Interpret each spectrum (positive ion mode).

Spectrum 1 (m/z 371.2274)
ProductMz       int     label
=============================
  89.0598     100.0 C4H9O2+
 133.0859      49.9 C6H13O3+
 177.1122      10.1 C8H17O4+
Annotation?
Composition C16H35O9+; not identified further. Likely class: Organooxygen compounds. Confidence 0.99. Retention 138 s.

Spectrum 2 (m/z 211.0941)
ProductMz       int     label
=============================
 193.0836     100.0 C9H14NaO3+ (loss of H2O)
 211.0944      75.0 C9H16NaO4+ precursor
  56.9653      24.3
 185.0485      10.6
  99.0440       9.7 C5H7O2+
 203.0593       9.1
 167.0703       8.0
  95.0492       7.4  C6H7O+
 151.0756       6.6 C9H11O2+ (loss of H5NaO2)
 193.1225       6.4
 147.0806       6.4
 123.0443       5.7 C7H7O2+ (loss of C2H9NaO2)
  81.0700       4.4   C6H9+
 165.0909       4.3
 123.0811       4.3 C8H11O+ (loss of CH5NaO3)
 119.0857       4.2 C9H11+ (loss of H5NaO4)
Which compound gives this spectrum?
Likely formula C9H16O4 ([M+Na]+, ion C9H16NaO4+). Confidence 0.94. Retention 135 s.

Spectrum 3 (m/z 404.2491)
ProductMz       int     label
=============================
  87.0442     100.0 C4H7O2+
  89.0599      15.0 C4H9O2+
 131.0703      12.9 C6H11O3+
 133.0861      10.9 C6H13O3+
 113.0596       8.6 C6H9O2+
 175.0971       8.0 C8H15O4+
Annotation?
Composition C16H38NO10+; not identified further. This ion alone may not settle the call. Confidence 0.92. Retention 130 s.

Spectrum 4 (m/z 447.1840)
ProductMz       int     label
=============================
 447.1834     100.0 C18H32NaO11+ precursor
 285.1310      47.7 C12H22NaO6+
 203.0524      12.0 C6H12NaO6+
 223.1300      10.1 C11H20NaO3+
 103.0390       6.0 C4H7O3+
  89.0596       5.2 C4H9O2+
 385.1830       5.2 C17H30NaO8+ (loss of CH2O3)
 267.1187       2.9
  87.0441       2.8 C4H7O2+
 285.0990       2.6
 373.1466       2.4 C15H26NaO9+ (loss of C3H6O2)
 102.0917       2.0
Annotation?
Likely formula C18H32O11 ([M+Na]+, ion C18H32NaO11+). Confidence 0.98. Retention 145 s.

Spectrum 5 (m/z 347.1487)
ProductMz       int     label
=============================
 175.0755     100.0 C11H11O2+
 167.0704      85.4 C9H11O3+
 181.0859      77.5 C10H13O3+
 147.0442      44.8 C9H7O2+
 137.0598      41.6 C8H9O2+
 149.0599      40.2 C9H9O2+
 301.1075      30.4 C17H17O5+ (loss of C2H6O)
 207.0656      22.3 C11H11O4+
 153.0547      21.7 C8H9O3+
 121.0649      20.0  C8H9O+
 157.0651      19.1 C11H9O+
 347.1503      18.1 C19H23O6+ precursor
 271.0967      16.7 C16H15O4+ (loss of C3H8O2)
 167.0340      16.2 C8H7O4+
 193.0502      16.2 C10H9O4+
 299.0915      16.1 C17H15O5+ (loss of C2H8O)
 107.0491      16.0  C7H7O+
 180.0781      14.1 C10H12O3+•
 123.0442      13.0 C7H7O2+
 150.0678      12.6 C9H10O2+•
 193.0860      12.6 C11H13O3+
 161.0601      11.7 C10H9O2+
 147.0805      11.5 C10H11O+
 179.0705      11.5 C10H11O3+
 329.1398      11.4 C19H21O5+ (loss of H2O)
 151.0755      10.1 C9H11O2+
 241.0860      10.0 C15H13O3+
 163.0755       9.8 C10H11O2+
 329.1015       8.8
 283.0959       8.7 C17H15O4+ (loss of C2H8O2)
 269.0813       8.7 C16H13O4+ (loss of C3H10O2)
 129.0699       8.4  C10H9+
 223.0766       7.5
 165.0552       7.3 C9H9O3+
 239.0707       7.0
 211.0750       6.9 C14H11O2+
Annotation?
Composition C19H23O6+; not identified further. Confidence 1.00. Retention 143 s.

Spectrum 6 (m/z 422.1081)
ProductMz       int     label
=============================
 124.0394     100.0 C6H6NO2+
 106.0288      87.0 C6H4NO+
 268.0814      42.3 C12H14NO6+
 250.0712      41.3 C12H12NO5+
 137.0235      37.1 C7H5O3+
 109.0284      24.1 C6H5O2+
  81.0338      19.6  C5H5O+
 404.0985      19.4 C19H18NO9+ (loss of H2O)
 127.0389      13.3 C6H7O3+
 422.1071      11.6 C19H20NO10+ precursor
  69.0339      11.2  C4H5O+
  85.0284       9.5 C4H5O2+
  97.0285       6.8 C5H5O2+
  99.0442       5.1 C5H7O2+
  78.0340       4.5  C5H4N+
What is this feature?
Composition C19H20NO10+; not identified further. Confidence 1.00. Retention 143 s.

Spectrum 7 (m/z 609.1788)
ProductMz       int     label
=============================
 205.0473     100.0 C9H10NaO4+
 609.1790      94.7 C26H34NaO15+ precursor
 267.0842      39.9 C11H16NaO6+
 365.0839      10.3 C15H18NaO9+
 266.0759       4.3
 529.6478       4.3
 322.9938       4.1
Annotation?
Likely formula C26H34O15 ([M+Na]+, ion C26H34NaO15+). Likely class: Tannins. Confidence 0.96. Retention 140 s.
Candidates for C26H34O15 [M+Na]+, with the chance of each: COc1cc(C(=O)OCC2OC(OC(CO)C(O)c3cc(OC)c(O)c(OC)c3)C(O)C(O)C2O)cc(OC)c1O (22%); COc1cc(C(=O)OCC2OC(Oc3c(OC)cc(C(O)C(O)CO)cc3OC)C(O)C(O)C2O)cc(OC)c1O (in silico) (15%); other (63%)

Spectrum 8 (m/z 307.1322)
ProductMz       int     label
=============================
 162.0220     100.0 C5H8NO3S+
 179.0486      37.9 C5H11N2O3S+
  76.0218      36.9 C2H6NS+
 144.0113      25.1 C5H6NO2S+
  83.0857      21.1  C6H11+
 116.0164      20.2 C4H6NOS+
 111.0804      14.7 C7H11O+
  69.0702       9.2   C5H9+
 129.0908       7.1 C7H13O2+
 214.0896       5.8 C10H16NO2S+ (loss of C2H7NO3)
  87.0801       5.2 C5H11O+
  87.0437       4.7 C4H7O2+
  55.0546       4.4   C4H7+
  58.9953       4.3  C2H3S+
Identity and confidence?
Likely formula C12H22N2O5S ([M+H]+, ion C12H23N2O5S+). Likely class: Carboxylic acids and derivatives. Confidence 0.99. Retention 128 s.

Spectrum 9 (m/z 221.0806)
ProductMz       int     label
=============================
 206.0576     100.0 C11H10O4+•
 221.0815      76.9 C12H13O4+ precursor
  89.0598      59.0 C4H9O2+
 175.0755      58.0 C11H11O2+ (loss of CH2O2)
 203.1066      32.3
 133.0861      21.0
 191.0343      18.1 C10H7O4+ (loss of C2H6)
 177.0917      15.9 C11H13O2+ (loss of CO2)
 161.0970      13.7
 175.1119      13.7
 163.0760      11.8 C10H11O2+ (loss of C2H2O2)
 105.0700      11.0   C8H9+
 161.0609       9.0
 176.0465       9.0
 147.0798       7.7 C10H11O+ (loss of C2H2O3)
 102.0913       7.6
 133.1014       7.2 C10H13+ (loss of C2O4)
  81.0701       6.7   C6H9+
 179.0704       6.7 C10H11O3+ (loss of C2H2O)
 143.0853       6.6 C11H11+ (loss of CH2O4)
 189.0914       6.4
 121.0646       6.3  C8H9O+
 133.0655       6.2 C9H9O+ (loss of C3H4O3)
 145.0652       6.0 C10H9O+ (loss of C2H4O3)
  91.0543       5.6   C7H7+
 203.0696       5.6 C12H11O3+ (loss of H2O)
Which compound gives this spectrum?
Likely formula C12H12O4 ([M+H]+, ion C12H13O4+). Confidence 0.96. Retention 126 s.

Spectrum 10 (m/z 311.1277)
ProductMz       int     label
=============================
 211.0755     100.0 C14H11O2+
 253.0860      19.4 C16H13O3+ (loss of C3H6O)
 197.0809      10.9 C10H13O4+
 221.0806      10.5 C12H13O4+ (loss of C7H6)
 225.0913       8.7 C15H13O2+ (loss of C4H6O2)
 275.1101       4.8
 251.1115       4.5
 183.0804       4.4 C13H11O+
 269.1177       4.3 C17H17O3+ (loss of C2H2O)
Best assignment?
Composition C19H19O4+; not identified further. Confidence 1.00. Retention 126 s.

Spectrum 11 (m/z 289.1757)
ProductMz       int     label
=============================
 130.0499     100.0 C5H8NO3+
  84.0446      25.6 C4H6NO+
 147.0765      24.2 C5H11N2O3+
 129.0659      19.8 C5H9N2O2+
 125.0962      19.6 C8H13O+
 160.1333      14.4 C8H18NO2+
 142.1227      12.3 C8H16NO+
  97.1013       9.8  C7H13+
 254.1389       9.4 C13H20NO4+ (loss of H2O + NH3)
 101.0710       8.1 C4H9N2O+
  83.0606       4.7 C4H7N2+
 289.1766       4.5 C13H25N2O5+ precursor
  55.0548       4.2   C4H7+
Best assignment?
Likely formula C13H24N2O5 ([M+H]+, ion C13H25N2O5+). Likely class: Carboxylic acids and derivatives. Confidence 1.00. Retention 152 s.
Candidates for C13H24N2O5 [M+H]+, with the chance of each: 5-amino-2-(3-hydroxyoctanoylamino)-5-oxopentanoic acid, CCCCCC(O)CC(=O)NC(CCC(N)=O)C(=O)O (in silico) (20%); other (80%)

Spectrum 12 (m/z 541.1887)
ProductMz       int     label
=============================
 541.1893     100.0 C23H34NaO13+ precursor
 234.0865      24.5 C11H15NaO4+•
 329.0845      16.1 C12H18NaO9+
 479.1881       9.2 C22H32NaO10+ (loss of CH2O3)
 235.0949       8.0 C11H16NaO4+
 397.1461       7.6 C17H26NaO9+
 185.0420       7.4 C6H10NaO5+
 481.1670       5.2 C21H30NaO11+ (loss of C2H4O2)
 267.0844       4.1 C11H16NaO6+
 169.0475       3.7 C6H10NaO4+
 219.0630       2.8 C10H12NaO4+
 269.0630       2.3 C10H14NaO7+
 439.1552       1.8
 227.0525       1.8 C8H12NaO6+
 151.0395       1.1 C8H7O3+
 264.9399       1.1
 353.6503       1.0
Which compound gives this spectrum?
Likely formula C23H34O13 ([M+Na]+, ion C23H34NaO13+). Likely class: Saccharolipids. Confidence 0.99. Retention 147 s.
Candidates for C23H34O13 [M+Na]+, with the chance of each: COc1cc(CCCO)cc(OC)c1OC1OC(COC(=O)CC(C)(O)CC(=O)O)C(O)C(O)C1O (in silico) (21%); other (79%)

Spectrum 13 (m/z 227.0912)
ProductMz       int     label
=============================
 167.0703     100.0 C9H11O3+ (loss of C2H4O2)
 178.0626      45.4 C10H10O3+•
 209.0809      45.2 C11H13O4+ (loss of H2O)
 227.0912      24.7 C11H15O5+ precursor
 155.0702      23.1 C8H11O3+ (loss of C3H4O2)
 181.0496      22.3 C9H9O4+ (loss of C2H6O)
 166.0625      21.1 C9H10O3+•
 195.0655      20.2 C10H11O4+ (loss of CH4O)
 139.0754      16.9 C8H11O2+ (loss of C3H4O3)
 181.0861      16.4 C10H13O3+ (loss of CH2O2)
 140.0468      11.4 C7H8O3+•
  73.0287       8.2 C3H5O2+
 152.0467       7.8
 163.0393       7.7 C9H7O3+ (loss of C2H8O2)
 109.0651       6.7  C7H9O+
 183.0650       6.7 C9H11O4+ (loss of C2H4O)
 137.0595       6.3 C8H9O2+ (loss of C3H6O3)
 135.0441       6.0 C8H7O2+ (loss of C3H8O3)
 167.1073       5.9
 151.0758       5.0 C9H11O2+ (loss of C2H4O3)
 123.0805       4.8 C8H11O+
 196.0725       4.1
What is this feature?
Likely formula C11H14O5 ([M+H]+, ion C11H15O5+). Confidence 0.83. Retention 127 s.

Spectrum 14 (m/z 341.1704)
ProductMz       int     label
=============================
 139.0502     100.0 C6H7N2O2+
 323.1595      16.8 C16H23N2O5+ (loss of H2O)
 121.0398      13.1 C6H5N2O+
 295.0746       9.1
 121.1012       6.9  C9H13+
 116.0165       4.9
What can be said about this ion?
C16H25N2O6+ fits the precursor and fragments; [M+H]+ of C16H24N2O6. Structure not assigned. Retention 139 s.

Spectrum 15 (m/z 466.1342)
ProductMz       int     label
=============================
 181.0496     100.0 C9H9O4+
 124.0393      39.7 C6H6NO2+
 106.0290      24.2 C6H4NO+
 268.0821      16.7 C12H14NO6+
 250.0719       9.3 C12H12NO5+
 109.0284       5.9 C6H5O2+
 345.7793       4.5
What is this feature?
Composition C21H24NO11+; not identified further. Likely class: Tannins. Confidence 1.00. Retention 135 s.

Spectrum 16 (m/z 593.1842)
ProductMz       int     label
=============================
 593.1854     100.0 C26H34NaO14+ precursor
 250.0819      31.2 C11H15NaO5+•
 205.0474      30.6 C9H10NaO4+
 251.0897      28.1 C11H16NaO5+
 233.0441      25.7 C12H9O5+
 365.0846      18.4 C15H18NaO9+
 219.0628      13.2 C10H12NaO4+
 324.7050       5.9
 177.0842       5.8
 228.2744       5.4
 143.1802       5.4 C10H23+
  72.9069       4.7
 160.8276       4.6
Which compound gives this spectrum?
Likely formula C26H34O14 ([M+Na]+, ion C26H34NaO14+). Confidence 0.96. Retention 149 s.
Candidates for C26H34O14 [M+Na]+, with the chance of each: COc1cc(C(=O)OCC2OC(Oc3c(OC)cc(CC(O)CO)cc3OC)C(O)C(O)C2O)cc(OC)c1O (in silico) (11%); other (89%)

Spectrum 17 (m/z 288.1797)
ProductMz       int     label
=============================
 242.1751     100.0 C13H24NO3+ (loss of CH2O2)
 288.1818      29.1 C14H26NO5+ precursor
 224.1652      18.7 C13H22NO2+ (loss of CH2O2 + H2O)
  72.0811      10.7 C4H10N+
 130.0497       8.6 C5H8NO3+
 256.7533       6.3
 206.1556       5.9
 278.9800       5.7
Identity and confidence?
Likely formula C14H25NO5 ([M+H]+, ion C14H26NO5+). Confidence 0.97. Retention 127 s.

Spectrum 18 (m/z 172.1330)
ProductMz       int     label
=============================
 154.1227     100.0 C9H16NO+ (loss of H2O)
 109.1012      38.8 C8H13+ (loss of CH5NO2)
 172.1332      33.0 C9H18NO2+ precursor
  56.0500      31.5  C3H6N+
  69.0702      14.6   C5H9+
  67.0546      11.9   C5H7+
 137.0961      11.9 C9H13O+ (loss of H2O + NH3)
 119.0855      10.0 C9H11+ (loss of 2 H2O + NH3)
  95.0856       9.2 C7H11+ (loss of C2H7NO2)
  91.0543       6.7 C7H7+ (loss of C2H11NO2)
 136.1120       5.7 C9H14N+ (loss of 2 H2O)
 111.1169       5.3 C8H15+ (loss of CH3NO2)
  93.0700       4.7 C7H9+ (loss of C2H9NO2)
What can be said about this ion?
Likely formula C9H17NO2 ([M+H]+, ion C9H18NO2+). Confidence 0.76. Retention 147 s.

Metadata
Species: Homo sapiens
Acquired on: Q Exactive
Run details: extract: ethanol-water (1:1); clinical group: Staphylococcus aureus device infection; treatment: bacteriophage therapy with antibiotics; time: day 2; method: C18 reverse phase, positive ESI, Q Exactive; material: skin swab
Project: Bacteriophage
